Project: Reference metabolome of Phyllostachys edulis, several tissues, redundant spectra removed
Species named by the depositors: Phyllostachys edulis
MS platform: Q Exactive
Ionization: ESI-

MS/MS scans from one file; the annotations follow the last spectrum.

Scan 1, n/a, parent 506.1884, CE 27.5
59.014:41[C2H3O2-] 61.988:4 71.014:39[C3H3O2-] 72.009:12[C2H2NO2-] 72.993:3 85.030:6[C4H5O2-] 89.025:48[C3H5O3-] 96.960:5 101.025:16[C4H5O3-] 113.025:14[C5H5O3-] 119.035:16[C4H7O4-] 120.013:2 134.038:2 143.035:4[C6H7O4-] 147.045:43[C9H7O2-] 161.046:6[C6H9O5-] 164.072:99[C9H10NO2-] 165.041:3 165.075:4 173.045:2 179.056:26[C6H11O6-] 193.050:2 223.062:3 255.105:3 256.106:3 295.080:2 341.109:100[C12H21O11-] 342.113:5
Scan 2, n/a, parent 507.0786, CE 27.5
59.014:11[C2H3O2-] 60.993:16[CHO3-] 71.014:7[C3H3O2-] 83.014:3 85.030:5[C4H5O2-] 88.988:90[C2HO4-] 101.024:4 113.025:4 125.025:8[C6H5O3-] 133.030:9[C8H5O2-] 139.004:6 151.004:14 169.015:5[C7H5O5-] 173.046:4 175.040:4 191.057:3 195.066:5[C10H11O4-] 284.033:5 285.041:6[C15H9O6-] 297.040:12[C16H9O6-] 298.047:7 299.056:12[C16H11O6-] 327.051:73[C17H11O7-] 328.055:6 339.051:3 357.062:17[C18H13O8-] 417.083:100[C20H17O10- (C2H2O4 lost)] 418.086:9
Scan 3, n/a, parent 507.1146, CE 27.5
69.035:2 71.014:2 95.014:1 97.029:2 123.009:8 124.017:20[C6H4O3-•] 125.025:37[C6H5O3-] 132.022:2 134.038:7[C8H6O2-•] 137.024:3[C7H5O3-] 139.040:2 149.996:32 151.003:2 160.017:9 168.007:59[C7H4O5-•] 169.014:4[C7H5O5-] 175.004:1 175.040:9[C10H7O3-] 190.027:3 191.035:1 193.051:3[C10H9O4-] 205.051:4[C11H9O4-] 313.057:4[C13H13O9-] 331.068:14[C13H15O10-] 332.070:1 337.093:1 489.105:1 507.114:100[precursor]
Scan 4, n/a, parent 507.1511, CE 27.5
59.014:11[C2H3O2-] 69.035:42[C4H5O-] 79.019:31[C5H3O-] 85.030:3 95.014:4[C5H3O2-] 97.029:22[C5H5O2-] 107.014:60 108.022:5 121.030:3 123.009:9 125.025:36[C6H5O3-] 128.173:2 135.009:29 136.017:3 151.004:57 152.011:12[C7H4O4-•] 153.020:4 163.040:4[C9H7O3-] 173.045:2 177.020:7[C9H5O4-] 225.057:2 242.059:67[C14H10O4-•] 243.043:4 243.066:37[C14H11O4-] 317.002:2 339.073:5[C15H15O9-] 447.130:100[C22H23O10- (C2H4O2 lost)] 448.133:8
Scan 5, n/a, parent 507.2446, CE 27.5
59.014:100[C2H3O2-] 61.989:15 71.014:67[C3H3O2-] 73.030:20[C3H5O2-] 83.014:12[C4H3O2-] 85.030:28[C4H5O2-] 89.025:44[C3H5O3-] 93.035:25[C6H5O-] 101.025:45[C4H5O3-] 113.025:23[C5H5O3-] 131.035:22[C5H7O4-] 135.045:13[C8H7O2-] 137.025:13[C7H5O3-] 149.046:31[C5H9O5-] 161.046:16[C6H9O5-] 173.046:29[C7H9O5-] 191.056:31[C7H11O6-] 315.182:28[C16H27O6-] 324.026:18 328.059:10 339.050:24 403.047:12 431.042:11 446.065:35 447.074:16 447.222:40 461.088:29 492.107:29
Scan 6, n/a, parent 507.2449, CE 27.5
57.034:5[C3H5O-] 59.014:62[C2H3O2-] 70.891:4 71.014:50[C3H3O2-] 73.029:11[C3H5O2-] 74.025:4 83.014:8[C4H3O2-] 85.030:19[C4H5O2-] 89.025:30[C3H5O3-] 99.009:6[C4H3O3-] 101.025:27[C4H5O3-] 111.009:3 113.025:16[C5H5O3-] 119.035:4[C4H7O4-] 125.025:4 131.035:16[C5H7O4-] 149.045:7[C5H9O5-] 161.046:16[C6H9O5-] 191.056:5[C7H11O6-] 242.023:3 270.017:11 285.041:22 293.087:4 313.035:33 315.181:22[C16H27O6-] 328.059:52 447.223:100[C21H35O10- (C2H4O2 lost)] 448.227:10
Scan 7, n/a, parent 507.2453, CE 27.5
57.034:2[C3H5O-] 59.014:32[C2H3O2-] 61.988:7 71.014:29[C3H3O2-] 72.993:2[C2HO3-] 73.030:8[C3H5O2-] 83.014:2[C4H3O2-] 85.030:9[C4H5O2-] 87.009:3[C3H3O3-] 88.988:9 89.025:17[C3H5O3-] 93.035:2[C6H5O-] 95.014:2[C5H3O2-] 99.009:5[C4H3O3-] 101.025:13[C4H5O3-] 113.025:7[C5H5O3-] 119.035:2[C4H7O4-] 119.050:1 125.024:2[C6H5O3-] 131.035:9[C5H7O4-] 137.024:3 149.045:2 173.046:2 191.056:5[C7H11O6-] 195.139:6 213.149:4 375.203:8 507.244:100[precursor]
Scan 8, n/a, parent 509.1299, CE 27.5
59.014:28[C2H3O2-] 61.988:7 71.014:26[C3H3O2-] 73.030:7[C3H5O2-] 85.030:15[C4H5O2-] 89.025:9[C3H5O3-] 93.035:9[C6H5O-] 95.014:6[C5H3O2-] 101.025:15[C4H5O3-] 108.022:71[C6H4O2-•] 109.030:43[C6H5O2-] 113.025:11[C5H5O3-] 121.030:5[C7H5O2-] 137.025:6[C7H5O3-] 148.017:6 149.061:7[C9H9O2-] 152.012:100[C7H4O4-•] 153.020:37[C7H5O4-] 153.056:7[C8H9O3-] 163.041:11[C9H7O3-] 191.056:8[C7H11O6-] 193.051:10[C10H9O4-] 315.072:12 449.201:13 467.214:8 479.120:65[C22H23O12- (CH2O lost)] 491.119:61[C23H23O12- (H2O lost)] 509.126:41[precursor]
Scan 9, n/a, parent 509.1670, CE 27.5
59.014:7[C2H3O2-] 71.014:13[C3H3O2-] 73.030:4[C3H5O2-] 74.025:4 85.030:8[C4H5O2-] 89.025:3[C3H5O3-] 93.035:57[C6H5O-] 101.025:10[C4H5O3-] 108.022:12[C6H4O2-•] 109.030:6[C6H5O2-] 113.025:7[C5H5O3-] 120.997:3 121.030:4[C7H5O2-] 136.017:7 137.025:78[C7H5O3-] 149.025:20[C8H5O3-] 151.041:3 152.012:10[C7H4O4-•] 153.020:5[C7H5O4-] 160.017:5 164.048:41[C9H8O3-•] 175.040:5[C10H7O3-] 179.072:54[C10H11O3-] 191.057:3 281.067:68[C13H13O7-] 473.165:6 491.119:5 509.169:100[precursor]
Scan 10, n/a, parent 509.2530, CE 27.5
57.035:5[C3H5O-] 59.014:17[C2H3O2-] 61.988:13 71.014:5[C3H3O2-] 74.953:4 80.939:4 83.051:4 93.035:5[C6H5O-] 96.960:9 209.120:8[C12H17O3-] 225.113:9[C12H17O4-] 291.199:7 293.214:30[C18H29O3-] 309.206:22 311.223:100[C18H31O4-] 312.225:6 316.201:4 447.095:5
Scan 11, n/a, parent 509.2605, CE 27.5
59.014:18[C2H3O2-] 61.988:14 71.014:8[C3H3O2-] 74.025:9 78.959:7 79.957:5 85.030:4 89.025:5[C3H5O3-] 93.035:3 96.960:92 101.024:6[C4H5O3-] 113.025:4[C5H5O3-] 113.926:2 114.934:12 135.045:2 148.053:16[C9H8O2-•] 150.069:7 163.077:19[C10H11O2-] 173.046:3 179.108:4 183.139:10[C11H19O2-] 191.056:4 195.139:12[C12H19O2-] 213.150:100[C12H21O3-] 214.153:5 253.093:25[C9H17O8-] 449.233:3 473.293:3
Scan 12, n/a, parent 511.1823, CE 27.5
57.035:90[C3H5O-] 59.014:29[C2H3O2-] 81.035:3 99.045:100[C5H7O2-] 101.025:10[C4H5O3-] 125.025:43[C6H5O3-] 148.053:89[C9H8O2-•] 149.056:3 163.077:88[C10H11O2-] 164.080:3

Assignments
1 (506.1884): Formula only (level 4): ion C21H32NO13-; adduct uncertain.
2 (507.0786): Composition C22H19O14-; not identified further.
3 (507.1146): C23H23O13-; most likely C23H24O13 as [M-H]-. No structure assigned. Estimated probability 0.99.
4 (507.1511): Composition C24H27O12-; not identified further. Estimated probability 0.99.
5 (507.2446): Composition C23H39O12-; not identified further. Estimated probability 1.00.
6 (507.2449): C23H39O12-; most likely C21H36O10 as [M+CH3COO]-. No structure assigned. Estimated probability 0.93.
7 (507.2453): Level 3: related to the [M+HCOO]- ion of a known compound, CC12CCC(C(OC3OC(COC4OCC(O)(CO)C4O)C(O)C(O)C3O)C1)C(C)(C)O2, with +CH2 -O (-1.9793 Da). Formula C22H38O10, [M+HCOO]-. Treat the relationship as a lead only.
8 (509.1299): C23H25O13-; most likely C23H26O13 as [M-H]-. No structure assigned.
9 (509.1670): C24H29O12-; most likely C24H30O12 as [M-H]-. No structure assigned. Estimated probability 0.96.
10 (509.2530): Composition C24H42ClO9-; not identified further.
11 (509.2605): Composition C23H41O12-; not identified further. Estimated probability 0.98.
12 (511.1823): Ion formula probably C24H31O12-.
